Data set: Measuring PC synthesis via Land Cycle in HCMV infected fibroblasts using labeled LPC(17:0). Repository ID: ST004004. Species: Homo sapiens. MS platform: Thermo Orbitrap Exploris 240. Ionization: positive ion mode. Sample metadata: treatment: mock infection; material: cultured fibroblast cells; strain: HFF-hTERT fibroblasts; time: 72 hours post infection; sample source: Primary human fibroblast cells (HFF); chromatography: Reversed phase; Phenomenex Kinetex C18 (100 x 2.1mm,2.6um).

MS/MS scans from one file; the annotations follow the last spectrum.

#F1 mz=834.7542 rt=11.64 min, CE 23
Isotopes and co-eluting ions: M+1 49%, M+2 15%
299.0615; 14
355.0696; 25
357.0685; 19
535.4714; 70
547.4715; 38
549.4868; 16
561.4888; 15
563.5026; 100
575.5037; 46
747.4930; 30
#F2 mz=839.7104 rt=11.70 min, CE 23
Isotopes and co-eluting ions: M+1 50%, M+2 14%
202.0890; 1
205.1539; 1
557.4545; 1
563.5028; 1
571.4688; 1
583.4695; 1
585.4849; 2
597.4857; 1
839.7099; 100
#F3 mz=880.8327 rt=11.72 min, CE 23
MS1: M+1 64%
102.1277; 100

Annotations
F1 (834.7542): [M+NH4]+ of TG 49:2, C52H96O6 (rule-based lipid annotation).
Peak formulas, by exact mass: m/z 535.4714 C34H63O4+ | m/z 547.4715 C35H63O4+ | m/z 549.4868 C35H65O4+ | m/z 561.4888 C36H65O4+ | m/z 563.5026 C36H67O4+ | m/z 575.5037 C37H67O4+
F2 (839.7104): Likely formula C52H96O6 ([M+Na]+, ion C52H96NaO6+). Likely class: Glycerolipids. Confidence 0.98.
Peak formulas, by exact mass: m/z 557.4545 C34H62NaO4+ | m/z 563.5028 C36H67O4+ | m/z 571.4688 C35H64NaO4+ | m/z 583.4695 C36H64NaO4+ | m/z 585.4849 C36H66NaO4+ | m/z 597.4857 C37H66NaO4+ | m/z 839.7099 C52H96NaO6+ (precursor)
F3 (880.8327): Composition C55H110NO6+; not identified further. Likely class: Glycerolipids. Confidence 0.91.
